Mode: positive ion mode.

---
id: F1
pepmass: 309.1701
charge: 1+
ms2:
  231.138: 100  # C15H19O2+ (C2H6O3 lost)
  291.160: 74  # C17H23O4+ (H2O lost)
  207.102: 54  # C12H15O3+
  249.149: 39  # C15H21O3+ (C2H4O2 lost)
  189.128: 35  # C13H17O+
  203.143: 28  # C14H19O+
  235.097: 20  # C13H15O4+ (C4H10O lost)
  309.170: 18  # C17H25O5+ precursor
  263.165: 12  # C16H23O3+ (CH2O2 lost)
  189.091: 11  # C12H13O2+
  225.112: 10  # C12H17O4+ (C5H8O lost)
  291.195: 9
  203.107: 9  # C13H15O2+
  245.154: 8  # C16H21O2+ (CH2O2 + H2O lost)
  247.170: 8  # C16H23O2+ (CH2O3 lost)
  151.039: 8  # C8H7O3+
  161.096: 7  # C11H13O+
  179.107: 7  # C11H15O2+
Annotation: Ion formula C17H25O5+; adduct and structure open. Eluted at 570 s.

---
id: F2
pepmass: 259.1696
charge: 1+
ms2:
  259.170: 100  # C17H23O2+ precursor
  203.107: 41  # C13H15O2+ (C4H8 lost)
  125.096: 11  # C8H13O+
  188.083: 9  # C12H12O2+•
  97.101: 8  # C7H13+
  203.128: 7
  107.086: 6  # C8H11+
  157.101: 5  # C12H13+
  171.117: 5  # C13H15+ (C4H8O2 lost)
  175.112: 5  # C12H15O+ (C5H8O lost)
  135.080: 4  # C9H11O+
  241.159: 4  # C17H21O+ (H2O lost)
  199.149: 4  # C15H19+ (C2H4O2 lost)
  241.123: 4
  185.132: 4  # C14H17+ (C3H6O2 lost)
  95.086: 4  # C7H11+
  199.112: 3  # C14H15O+ (C3H8O lost)
  145.101: 3  # C11H13+
Annotation: Ion formula C17H23O2+; adduct and structure open. Eluted at 566 s.

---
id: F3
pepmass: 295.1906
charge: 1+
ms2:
  85.028: 100  # C4H5O2+
  221.117: 95  # C13H17O3+ (C4H10O lost)
  101.023: 50  # C4H5O3+
  175.111: 38  # C12H15O+
  193.122: 34  # C12H17O2+
  139.111: 28  # C9H15O+
  239.127: 20  # C13H19O4+ (C4H8 lost)
  295.190: 18  # C17H27O4+ precursor
  133.101: 14  # C10H13+
  203.106: 14
  165.054: 14  # C9H9O3+
  83.085: 13  # C6H11+
  161.096: 13  # C11H13O+
  179.106: 10  # C11H15O2+
  121.101: 10  # C9H13+
  137.059: 9  # C8H9O2+
  119.085: 6  # C9H11+
  195.174: 5  # C13H23O+
Annotation: Likely formula C17H26O4 ([M+H]+, ion C17H27O4+). Eluted at 576 s.

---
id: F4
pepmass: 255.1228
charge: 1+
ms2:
  209.117: 100  # C12H17O3+ (CH2O2 lost)
  237.112: 31  # C13H17O4+ (H2O lost)
  153.055: 15  # C8H9O3+
  111.044: 10  # C6H7O2+
  191.107: 8  # C12H15O2+ (CH2O2 + H2O lost)
  181.122: 6  # C11H17O2+ (C2H2O3 lost)
  181.050: 4
  125.060: 3
  163.112: 2
  255.123: 2  # C13H19O5+ precursor
  83.049: 2
  237.184: 2
  109.101: 2
  135.044: 1
  121.101: 1
  191.179: 1
  219.102: 1
  109.028: 1
Annotation: Ion formula C13H19O5+; adduct and structure open. Eluted at 553 s.

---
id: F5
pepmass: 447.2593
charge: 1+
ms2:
  227.128: 100  # C12H19O4+
  125.096: 84  # C8H13O+
  97.101: 66  # C7H13+
  429.251: 52
  189.112: 49  # C9H17O4+
  107.086: 36  # C8H11+
  245.138: 32  # C12H21O5+
  95.086: 28  # C7H11+
  109.101: 28  # C8H13+
  81.070: 25  # C6H9+
  135.081: 23  # C9H11O+
  259.154: 23  # C13H23O5+
  203.128: 21  # C10H19O4+
  121.101: 18  # C9H13+
  93.070: 18  # C7H9+
  133.101: 16  # C10H13+
  83.086: 16  # C6H11+
  153.091: 16  # C9H13O2+
Annotation: Ion C22H39O9+; neutral C22H38O9, RDBE 4; structure open. Eluted at 562 s.

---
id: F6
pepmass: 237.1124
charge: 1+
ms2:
  209.117: 100  # C12H17O3+ (CO lost)
  111.044: 24  # C6H7O2+
  153.055: 22  # C8H9O3+ (C5H8O lost)
  191.107: 18  # C12H15O2+ (CH2O2 lost)
  181.122: 11  # C11H17O2+ (C2O2 lost)
  237.112: 10  # C13H17O4+ precursor
  125.060: 7  # C7H9O2+
  181.050: 6  # C9H9O4+ (C4H8 lost)
  83.049: 5  # C5H7O+
  163.112: 5  # C11H15O+ (C2H2O3 lost)
  135.044: 3
  109.029: 3
  219.102: 3
  195.102: 3
  107.049: 2
  163.039: 2
  97.065: 2
  149.096: 2
Annotation: Ion formula C13H17O4+; adduct and structure open. Eluted at 553 s.

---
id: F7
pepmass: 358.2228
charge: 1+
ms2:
  225.113: 100  # C12H17O4+
  207.102: 77
  165.091: 77  # C10H13O2+
  309.170: 59  # C17H25O5+ (CH7NO lost)
  241.236: 31
  179.107: 27  # C11H15O2+
  323.187: 22
  291.160: 18  # C17H23O4+ (CH9NO2 lost)
  183.066: 16  # C9H11O4+
  239.128: 14  # C13H19O4+
  240.233: 12  # C15H30NO+
  341.199: 10
  221.118: 10
  295.192: 7
  119.086: 7  # C9H11+
  137.096: 7  # C9H13O+
  193.087: 7  # C11H13O3+
  211.096: 7  # C11H15O4+
Annotation: Likely formula C18H28O6 ([M+NH4]+, ion C18H32NO6+). Eluted at 560 s.

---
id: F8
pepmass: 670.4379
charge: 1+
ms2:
  215.128: 100  # C11H19O4+
  183.138: 18  # C11H19O2+
  201.112: 16  # C10H17O4+
  259.154: 13  # C13H23O5+
  139.112: 13  # C9H15O+
  303.181: 8  # C15H27O6+
  89.060: 6  # C4H9O2+
  201.149: 5  # C11H21O3+
  121.101: 5  # C9H13+
  97.101: 5  # C7H13+
  125.096: 5  # C8H13O+
  197.118: 4
  93.070: 4
  347.208: 4
  479.285: 4
  81.070: 4
  199.133: 4
  670.428: 4
Annotation: Likely formula C32H60O13 ([M+NH4]+, ion C32H64NO13+). Eluted at 552 s.

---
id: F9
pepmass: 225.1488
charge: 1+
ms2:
  149.133: 100  # C11H17+ (C2H4O3 lost)
  207.138: 60  # C13H19O2+ (H2O lost)
  225.148: 42  # C13H21O3+ precursor
  109.101: 37  # C8H13+
  107.086: 33  # C8H11+
  121.101: 24  # C9H13+
  119.086: 23  # C9H11+
  147.117: 19  # C11H15+ (C2H6O3 lost)
  123.081: 19  # C8H11O+
  95.086: 18  # C7H11+
  165.128: 15  # C11H17O+ (C2H4O2 lost)
  189.164: 14
  123.117: 14  # C9H15+
  85.065: 13  # C5H9O+
  125.096: 13  # C8H13O+
  99.044: 12  # C5H7O2+
  81.070: 11  # C6H9+
  133.101: 10  # C10H13+ (C3H8O3 lost)
Annotation: Ion formula C13H21O3+; adduct and structure open. Eluted at 568 s.

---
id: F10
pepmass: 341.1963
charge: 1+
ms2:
  267.123: 100  # C14H19O5+ (C4H10O lost)
  107.049: 45  # C7H7O+
  149.060: 41  # C9H9O2+
  163.112: 30  # C11H15O+
  323.186: 19  # C18H27O5+ (H2O lost)
  101.060: 14  # C5H9O2+
  83.049: 11  # C5H7O+
  119.070: 8  # C5H11O3+
  285.134: 7  # C14H21O6+ (C4H8 lost)
  165.091: 6  # C10H13O2+
  207.102: 5  # C12H15O3+
  225.112: 5  # C12H17O4+
  161.081: 4  # C7H13O4+
  159.081: 4
  235.096: 3
  179.107: 2
  205.122: 2
  121.065: 2
Annotation: Ion formula C18H29O6+; adduct and structure open. Class: Benzene and substituted derivatives. Eluted at 559 s.

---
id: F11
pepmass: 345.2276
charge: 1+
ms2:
  189.112: 100  # C9H17O4+
  125.096: 61  # C8H13O+
  97.101: 40  # C7H13+
  175.097: 34  # C8H15O4+
  83.086: 29  # C6H11+
  107.086: 20  # C8H11+
  139.112: 20  # C9H15O+
  171.102: 17  # C9H15O3+
  111.081: 17  # C7H11O+
  81.070: 15  # C6H9+
  153.091: 14  # C9H13O2+
  121.101: 14  # C9H13+
  93.070: 13  # C7H9+
  202.116: 13
  95.086: 12  # C7H11+
  135.081: 11  # C9H11O+
  109.101: 10  # C8H13+
  201.112: 10  # C10H17O4+
Annotation: Likely formula C18H32O6 ([M+H]+, ion C18H33O6+). Eluted at 566 s.

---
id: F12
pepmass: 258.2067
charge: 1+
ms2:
  226.180: 100  # C13H24NO2+ (CH4O lost)
  180.175: 24  # C12H22N+ (C2H6O3 lost)
  163.148: 22  # C12H19+ (C2H9NO3 lost)
  181.159: 10  # C12H21O+ (C2H7NO2 lost)
  81.070: 9  # C6H9+
  173.133: 8  # C13H17+ (CH11NO3 lost)
  95.086: 8  # C7H11+
  107.086: 8  # C8H11+
  83.086: 7  # C6H11+
  121.101: 7  # C9H13+
  97.101: 6  # C7H13+
  208.170: 5  # C13H22NO+ (CH6O2 lost)
  198.185: 5  # C12H24NO+ (C2H4O2 lost)
  93.070: 4
  97.065: 3
  111.081: 3
  109.101: 2
  131.086: 2
Annotation: Likely formula C14H27NO3 ([M+H]+, ion C14H28NO3+). Class: Fatty Acyls. Eluted at 548 s.
Chance of each structure for C14H27NO3 [M+H]+: 0.09 COC(=O)CCCCCCCCCCCC(N)=O (in silico); 0.03 14-amino-14-oxotetradecanoic acid, NC(=O)CCCCCCCCCCCCC(=O)O (in silico); 0.88 something else

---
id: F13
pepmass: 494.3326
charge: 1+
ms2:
  215.128: 100  # C11H19O4+
  303.181: 22  # C15H27O6+
  183.138: 15  # C11H19O2+
  289.201: 12  # C15H29O5+
  139.112: 9  # C9H15O+
  459.297: 8  # C24H43O8+ (H2O + NH3 lost)
  125.096: 8  # C8H13O+
  97.101: 7  # C7H13+
  199.133: 5  # C11H19O3+
  121.101: 4  # C9H13+
  259.154: 4
  197.117: 4
  189.112: 4
  81.070: 3
  201.148: 3
  93.070: 3
  107.086: 2
  99.044: 2
Annotation: Likely formula C24H44O9 ([M+NH4]+, ion C24H48NO9+). Eluted at 557 s.

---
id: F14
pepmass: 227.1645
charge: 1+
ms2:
  127.075: 100  # C7H11O2+
  115.039: 27  # C5H7O3+
  227.164: 23  # C13H23O3+ precursor
  153.091: 13  # C9H13O2+ (C4H10O lost)
  171.102: 12  # C9H15O3+ (C4H8 lost)
  151.112: 5  # C10H15O+ (C3H8O2 lost)
  209.154: 2
  107.086: 2
  163.148: 2
  191.143: 1
  121.101: 1
  123.117: 1
  125.096: 1
  181.159: 1
  109.101: 1
Annotation: Ion formula C13H23O3+; adduct and structure open. Eluted at 564 s.

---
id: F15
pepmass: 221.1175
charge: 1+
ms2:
  85.029: 100  # C4H5O2+
  221.119: 75  # C13H17O3+ precursor
  175.112: 75  # C12H15O+ (CH2O2 lost)
  161.133: 75
  133.101: 45  # C10H13+ (C3H4O3 lost)
  161.096: 34  # C11H13O+ (C2H4O2 lost)
  165.055: 23  # C9H9O3+ (C4H8 lost)
  119.086: 23  # C9H11+
  147.117: 22  # C11H15+ (C2H2O3 lost)
  193.123: 18  # C12H17O2+ (CO lost)
  137.060: 18  # C8H9O2+ (C5H8O lost)
  151.076: 17  # C9H11O2+ (C4H6O lost)
  203.107: 15  # C13H15O2+ (H2O lost)
  105.070: 13  # C8H9+
  179.143: 12
  203.143: 12
  121.101: 11  # C9H13+
  160.089: 10
Annotation: Ion formula C13H17O3+; adduct and structure open. Eluted at 577 s.

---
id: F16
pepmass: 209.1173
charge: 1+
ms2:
  209.117: 100  # C12H17O3+ precursor
  153.055: 30  # C8H9O3+ (C4H8 lost)
  181.122: 30  # C11H17O2+ (CO lost)
  111.044: 29  # C6H7O2+ (C6H10O lost)
  191.107: 23  # C12H15O2+ (H2O lost)
  125.060: 20  # C7H9O2+ (C5H8O lost)
  83.049: 13  # C5H7O+
  163.112: 13  # C11H15O+ (CH2O2 lost)
  109.029: 10  # C6H5O2+
  97.065: 7  # C6H9O+
  135.044: 7  # C8H7O2+ (C4H10O lost)
  107.049: 6  # C7H7O+
  149.096: 5  # C10H13O+ (C2H4O2 lost)
  93.070: 4  # C7H9+
  145.101: 4  # C11H13+ (CH2O2 + H2O lost)
  107.086: 4  # C8H11+
  121.101: 4  # C9H13+ (C3H4O3 lost)
  193.086: 4  # C11H13O3+ (CH4 lost)
Annotation: Ion formula C12H17O3+; adduct and structure open. Eluted at 553 s.

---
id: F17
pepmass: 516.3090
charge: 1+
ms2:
  184.074: 100  # C5H15NO4P+
  104.107: 83  # C5H14NO+
  86.097: 20  # C5H12N+
  516.311: 15  # C26H47NO7P+ precursor
  125.000: 8  # C2H6O4P+
  498.299: 7  # C26H45NO6P+ (H2O lost)
  258.111: 1
Annotation: Lipid: LPC 18:4 (C26H46NO7P, [M+H]+). Eluted at 572 s.

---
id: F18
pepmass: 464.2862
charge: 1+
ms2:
  227.128: 100  # C12H19O4+
  429.249: 68  # C22H37O8+ (H2O + NH3 lost)
  125.096: 63  # C8H13O+
  189.112: 42  # C9H17O4+
  245.139: 37  # C12H21O5+
  97.101: 37  # C7H13+
  259.154: 26  # C13H23O5+
  203.128: 24  # C10H19O4+
  107.086: 13  # C8H11+
  171.102: 11  # C9H15O3+
  135.080: 10  # C9H11O+
  153.091: 10  # C9H13O2+
  83.086: 8  # C6H11+
  397.223: 7  # C21H33O7+ (CH9NO2 lost)
  93.070: 3
  143.107: 3
  79.054: 3
  81.070: 3
Annotation: Likely formula C22H38O9 ([M+NH4]+, ion C22H42NO9+). Eluted at 560 s.
Chance of each structure for C22H38O9 [M+NH4]+: 0.05 COC(=O)CCCCCCCC(=O)OCC(O)COC(=O)CCCCCCCC(=O)O (in silico); 0.04 COC(=O)CCCCCCCC(=O)OC(CO)COC(=O)CCCCCCCC(=O)O (in silico); 0.04 COC(=O)CCCCCCCC(=O)OCC(CO)OC(=O)CCCCCCCC(=O)O (in silico); 0.87 something else

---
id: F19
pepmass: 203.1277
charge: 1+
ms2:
  125.096: 100  # C8H13O+ (C2H6O3 lost)
  97.101: 81  # C7H13+
  107.086: 30  # C8H11+ (C2H8O4 lost)
  203.128: 28  # C10H19O4+ precursor
  135.080: 20  # C9H11O+ (CH8O3 lost)
  83.086: 20  # C6H11+
  153.091: 14  # C9H13O2+ (CH6O2 lost)
  79.054: 8  # C6H7+
  93.070: 7  # C7H9+
  157.122: 6  # C9H17O2+ (CH2O2 lost)
  81.070: 6  # C6H9+
  171.102: 4
  189.112: 3
  111.080: 3
  143.107: 2
  117.070: 2
  109.101: 2
  83.049: 2
Annotation: Ion formula C10H19O4+; adduct and structure open. Possibly formed in the source. Eluted at 554 s.

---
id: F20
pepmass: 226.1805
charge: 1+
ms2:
  226.181: 100  # C13H24NO2+ precursor
  180.175: 69  # C12H22N+ (CH2O2 lost)
  91.054: 33  # C7H7+
  81.070: 25  # C6H9+
  163.148: 24  # C12H19+ (CH5NO2 lost)
  83.086: 22  # C6H11+
  95.086: 21  # C7H11+
  162.008: 17
  107.086: 15  # C8H11+
  97.101: 14  # C7H13+
  121.101: 14  # C9H13+
  84.960: 13
  93.070: 12  # C7H9+
  181.159: 10  # C12H21O+ (CH3NO lost)
  97.065: 9  # C6H9O+
  111.081: 8  # C7H11O+
  124.112: 8  # C8H14N+
  198.185: 8
Annotation: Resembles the [M+H-H2O]+ spectrum of Brassylic acid (O=C(O)CCCCCCCCCCCC(=O)O, m/z 227.1642); the precursor differs by +HN -O. That gives C13H24NO2+. The link is tentative. Eluted at 549 s.

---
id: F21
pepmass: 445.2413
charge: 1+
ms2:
  445.241: 100  # C20H38NaO9+ precursor
  319.137: 27  # C12H24NaO8+
  387.236: 10  # C18H36NaO7+ (C2H2O2 lost)
  275.110: 3  # C10H20NaO7+
  261.131: 2  # C10H22NaO6+
  109.101: 2  # C8H13+
  95.086: 1
  81.070: 1
  93.070: 1
  107.086: 1
  301.126: 1
  121.101: 1
  145.101: 1
  119.086: 1
  159.117: 1
  133.101: 1
Annotation: Likely formula C20H38O9 ([M+Na]+, ion C20H38NaO9+). Class: Carboxylic acids and derivatives. Eluted at 558 s.
Chance of each structure for C20H38O9 [M+Na]+: 0.45 CCCCCCCC(=O)OCCOCCOCCOCCOCCOCC(=O)O; 0.26 CCCCC(CC)C(=O)OCCOCCOCCOCCOCCOCC(=O)O; 0.29 something else

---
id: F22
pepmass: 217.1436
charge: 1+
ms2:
  125.096: 100  # C8H13O+ (C3H8O3 lost)
  97.101: 71  # C7H13+
  203.128: 51  # C10H19O4+ (CH2 lost)
  107.086: 29  # C8H11+
  135.080: 23  # C9H11O+ (C2H10O3 lost)
  153.091: 20  # C9H13O2+ (C2H8O2 lost)
  83.086: 18  # C6H11+
  157.122: 9  # C9H17O2+ (C2H4O2 lost)
  79.054: 7  # C6H7+
  93.070: 7  # C7H9+
  81.070: 5  # C6H9+
  171.102: 4  # C9H15O3+ (C2H6O lost)
  111.080: 3
  185.117: 3
  143.107: 2
  109.101: 2
  117.070: 2
  83.049: 1
Annotation: Likely formula C11H20O4 ([M+H]+, ion C11H21O4+). Class: Fatty Acyls. Eluted at 554 s.
Chance of each structure for C11H20O4 [M+H]+: 0.58 Dimethyl azelate, COC(=O)CCCCCCCC(=O)OC; 0.04 10-Methoxy-10-oxodecanoic acid, COC(=O)CCCCCCCCC(=O)O; 0.38 something else

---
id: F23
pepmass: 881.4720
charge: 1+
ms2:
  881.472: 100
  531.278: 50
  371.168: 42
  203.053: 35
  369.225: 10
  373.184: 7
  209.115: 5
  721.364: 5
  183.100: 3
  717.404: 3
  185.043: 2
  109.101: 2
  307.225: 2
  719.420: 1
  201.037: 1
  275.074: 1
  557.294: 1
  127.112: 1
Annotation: Not annotated. Eluted at 571 s.

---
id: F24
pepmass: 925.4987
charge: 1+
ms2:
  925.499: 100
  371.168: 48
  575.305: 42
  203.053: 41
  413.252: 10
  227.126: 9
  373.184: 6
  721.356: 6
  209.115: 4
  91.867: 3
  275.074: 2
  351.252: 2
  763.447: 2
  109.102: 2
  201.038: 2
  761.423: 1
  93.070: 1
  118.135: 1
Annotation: Unknown. Eluted at 563 s.

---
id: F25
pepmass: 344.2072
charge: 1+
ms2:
  201.112: 100  # C10H17O4+
  99.044: 35  # C5H7O2+
  183.102: 23  # C10H15O3+
  155.107: 5  # C9H15O2+
  127.076: 4
  89.060: 3
  303.156: 2
  133.086: 2
  85.029: 2
  81.070: 2
  95.086: 1
  121.101: 1
  109.101: 1
  303.194: 1
  103.076: 1
  85.065: 1
  93.070: 1
  327.199: 1
Annotation: Ion formula C17H30NO6+; adduct and structure open. Eluted at 565 s.

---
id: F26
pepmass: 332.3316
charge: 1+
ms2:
  332.332: 100  # C23H42N+ precursor
  91.054: 46  # C7H7+
  240.269: 27  # C16H34N+ (C7H8 lost)
  276.093: 5
  175.097: 3
  176.100: 2
  139.112: 2
  275.090: 2
  140.115: 2
  95.086: 1
  119.086: 1
  314.181: 1
  111.081: 1
  315.195: 1
  81.070: 1
  309.065: 1
  297.185: 1
  84.089: 1
Annotation: Benzyl-dimethyl-tetradecylammonium, CCCCCCCCCCCCCC[N+](C)(C)Cc1ccccc1 or a close isomer (C23H42N, [M]+). Class: Benzene and substituted derivatives. Eluted at 573 s.
Chance of each structure for C23H42N [M]+: 0.94 Benzyl-dimethyl-tetradecylammonium, CCCCCCCCCCCCCC[N+](C)(C)Cc1ccccc1; 0.06 something else

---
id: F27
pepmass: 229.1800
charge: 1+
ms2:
  155.143: 100  # C10H19O+ (C3H6O2 lost)
  197.154: 89  # C12H21O2+ (CH4O lost)
  141.091: 75  # C8H13O2+ (C5H12O lost)
  137.132: 41  # C10H17+ (C3H8O3 lost)
  123.080: 39  # C8H11O+
  95.086: 32  # C7H11+
  169.159: 21  # C11H21O+ (C2H4O2 lost)
  83.086: 8  # C6H11+
  81.070: 8  # C6H9+
  151.148: 7  # C11H19+ (C2H6O3 lost)
  99.080: 5  # C6H11O+
  139.112: 5  # C9H15O+ (C4H10O2 lost)
  127.112: 4
  113.096: 3
  109.101: 2
  97.101: 2
  229.179: 2  # C13H25O3+ precursor
  111.080: 1
Annotation: Likely formula C13H24O3 ([M+H]+, ion C13H25O3+). Eluted at 573 s.

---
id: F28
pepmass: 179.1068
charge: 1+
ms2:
  179.107: 100  # C11H15O2+ precursor
  137.096: 84  # C9H13O+ (C2H2O lost)
  161.096: 44  # C11H13O+ (H2O lost)
  133.101: 22  # C10H13+ (CH2O2 lost)
  95.086: 10  # C7H11+ (C4H4O2 lost)
  109.101: 8  # C8H13+ (C3H2O2 lost)
  119.086: 8  # C9H11+ (C2H4O2 lost)
  143.086: 6  # C11H11+ (2 H2O lost)
  105.070: 5  # C8H9+ (C3H6O2 lost)
  109.065: 3
  121.101: 3
  137.061: 3
  123.080: 3
  107.086: 3
  151.112: 2
  81.070: 2
  93.070: 2
  95.049: 2
Annotation: Ion formula C11H15O2+; adduct and structure open. Class: Organooxygen compounds. Eluted at 561 s.

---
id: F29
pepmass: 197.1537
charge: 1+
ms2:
  141.091: 100  # C8H13O2+ (C4H8 lost)
  123.081: 75  # C8H11O+ (C4H10O lost)
  95.086: 71  # C7H11+
  137.133: 53  # C10H17+ (C2H4O2 lost)
  155.143: 52  # C10H19O+ (C2H2O lost)
  197.154: 31  # C12H21O2+ precursor
  83.086: 19  # C6H11+
  81.070: 17  # C6H9+
  99.081: 13  # C6H11O+ (C6H10O lost)
  151.148: 9  # C11H19+ (CH2O2 lost)
  109.101: 6  # C8H13+ (C4H8O2 lost)
  169.159: 5  # C11H21O+ (CO lost)
  97.101: 4
  139.112: 2
  83.049: 2
  113.096: 2
  121.101: 2
  111.081: 2
Annotation: Ion formula C12H21O2+; adduct and structure open. Eluted at 574 s.

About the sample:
Source given for the study: environmental samples
MS platform: Q Exactive
Material: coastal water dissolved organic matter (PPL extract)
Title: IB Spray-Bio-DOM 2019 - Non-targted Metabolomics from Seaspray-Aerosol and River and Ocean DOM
